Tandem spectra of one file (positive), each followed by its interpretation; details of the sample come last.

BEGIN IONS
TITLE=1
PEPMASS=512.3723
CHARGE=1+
104.1075 46 C5H14NO+
125.0013 18
140.0682 25
181.0266 8 C5H10O5P+
184.0727 100
240.0964 12
258.1114 48 C8H21NO6P+
339.2898 20
480.3441 31 C24H51NO6P+ loss of CH4O
481.3410 9
END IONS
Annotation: Ion C25H55NO7P+, likely [M+H]+ of C25H54NO7P; structure open. Class: Glycerophospholipids. Retention 7.2 min.
Candidates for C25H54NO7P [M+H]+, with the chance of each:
1-O-(2-methoxyhexadecyl)-glycerol-3-phosphocholine, CCCCCCCCCCCCCCC(COCC(O)COP(=O)([O-])OCC[N+](C)(C)C)OC (23%)
CCCCCCCCCCCCCCCC(OC)OCC(O)COP(=O)([O-])OCC[N+](C)(C)C (in silico) (13%)
none of these (64%)

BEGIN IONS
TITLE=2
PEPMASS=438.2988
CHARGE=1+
140.0701 5
155.0097 5
266.2850 100 C18H36N+
267.2897 19
284.2967 17 C18H38NO+
364.2601 7 C18H39NO4P+ loss of C3H6O2
420.2895 5 C21H43NO5P+ loss of H2O
438.2966 13 C21H45NO6P+ (precursor)
END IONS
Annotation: Level 3: C21H44NO6P | [M+H]+ | LPE O-16:1 or isomer. (ether lysophosphatidylethanolamine). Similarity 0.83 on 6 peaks. Retention 7.2 min.

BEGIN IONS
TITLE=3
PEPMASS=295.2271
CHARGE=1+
93.0698 34 C7H9+
105.0710 27 C8H9+
119.0849 19 C9H11+
135.1151 23
151.1116 100 C10H15O+
153.1258 20
163.1116 36 C11H15O+
179.1452 30
277.2159 21 C18H29O2+ loss of H2O
293.2981 25
END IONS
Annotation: Composition C18H31O3+; not identified further. Retention 7.3 min.

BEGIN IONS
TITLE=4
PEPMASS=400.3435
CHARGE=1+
85.0294 83 C4H5O2+
86.0327 4
95.0867 6 C7H11+
144.1017 24 C7H14NO2+
184.0730 6
239.2357 8
341.2710 29 C20H37O4+ loss of C3H9N
342.2744 3
400.3430 100 C23H46NO4+ (precursor)
END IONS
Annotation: [M+H]+ of CAR 16:0, C23H45NO4 (rule-based lipid annotation). The spectrum gives chain length, not branching or attachment site. Retention 7.4 min.

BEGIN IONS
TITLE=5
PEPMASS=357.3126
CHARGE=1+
85.0399 11 C3H5N2O+
95.0862 14 C7H11+
254.2844 100 C17H36N+
255.2885 18
264.2688 25 C18H34N+ loss of C2H7NO3
282.2798 94 C18H36NO+ loss of C2H5NO2
283.2825 11
297.2799 51 C19H37O2+ loss of CH4N2O
298.2834 10
357.3124 52 C20H41N2O3+ (precursor)
END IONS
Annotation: Ion C20H41N2O3+, likely [M+H]+ of C20H40N2O3; structure open. Retention 7.5 min.

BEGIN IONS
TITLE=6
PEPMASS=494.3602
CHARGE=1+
86.0997 7
104.1066 34 C5H14NO+
124.9999 18 C2H6O4P+
181.0280 15
184.0745 100
185.0752 6
186.0784 4
240.0992 21 C8H19NO5P+
494.3626 61 C25H53NO6P+ (precursor)
END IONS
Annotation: Ion C25H53NO6P+, likely [M+H]+ of C25H52NO6P; structure open. Class: Glycerophospholipids. Retention 7.5 min.

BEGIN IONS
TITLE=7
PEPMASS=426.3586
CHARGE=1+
85.0289 44 C4H5O2+
135.1173 3 C10H15+
144.1023 14 C7H14NO2+
145.1051 3
184.0729 8
283.1907 3 C16H27O4+
311.2227 3 C18H31O4+
367.2856 14 C22H39O4+ loss of C3H9N
368.2919 3
426.3588 100 C25H48NO4+ (precursor)
END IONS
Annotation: Lipid: CAR 18:1 (C25H47NO4, [M+H]+). Retention 7.5 min.

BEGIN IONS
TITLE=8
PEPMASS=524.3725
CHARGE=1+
104.1076 21 C5H14NO+
124.9999 6 C2H6O4P+
184.0736 100
185.0771 7
341.3055 5 C21H41O3+
506.3615 4 C26H53NO6P+ loss of H2O
524.3726 21 C26H55NO7P+ (precursor)
END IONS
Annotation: lysophosphatidylcholine; LPC 18:0; C26H54NO7P; [M+H]+. Retention 7.7 min.

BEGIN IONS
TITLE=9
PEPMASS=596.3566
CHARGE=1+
115.0395 12 C5H7O3+
184.0743 32
189.0774 7
341.3076 24 C21H41O3+
395.3170 5 C24H43O4+
455.3374 100 C26H47O6+
456.3450 21 C22H51NO6P+
457.3418 7
461.2310 6
479.2519 5
END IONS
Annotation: Composition C28H55NO10P+; not identified further. Class: Glycerophospholipids. Retention 7.8 min.

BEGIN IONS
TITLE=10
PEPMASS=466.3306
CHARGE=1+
137.0455 11
155.0112 7 C3H8O5P+
184.0729 32
294.3163 100 C20H40N+
295.3188 25
312.3280 21 C20H42NO+
313.3306 10
392.2945 6 C20H43NO4P+ loss of C3H6O2
448.3171 6
466.3295 13 C23H49NO6P+ (precursor)
END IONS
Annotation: Ion C23H49NO6P+, likely [M+H]+ of C23H48NO6P; structure open. Class: Glycerophospholipids. Retention 7.8 min.

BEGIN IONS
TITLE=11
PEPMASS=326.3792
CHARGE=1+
149.0136 1
184.2053 3
186.2220 20 C12H28N+
187.2280 4
282.2765 2
326.3800 100 C22H48N+ (precursor)
END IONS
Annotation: Composition C22H48N+; not identified further. Class: Organonitrogen compounds. Retention 7.9 min.

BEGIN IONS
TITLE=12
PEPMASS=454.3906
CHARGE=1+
85.0291 62 C4H5O2+
86.0319 3
144.1022 13 C7H14NO2+
184.0736 4
293.2855 3 C20H37O+
395.3162 9 C24H43O4+ loss of C3H9N
396.3209 3
454.3900 100 C27H52NO4+ (precursor)
END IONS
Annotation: CAR 20:1, C27H51NO4, [M+H]+; acylcarnitine by its class-specific fragments. The chain is known only by its carbons and double bonds. Retention 8.1 min.

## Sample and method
Source given for the study: food metagenome
Acquired on: maXis
Material: food
Extract: ethanol-water
Method: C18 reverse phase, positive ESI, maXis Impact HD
Project: GFOP - Food - Plate1-26;28
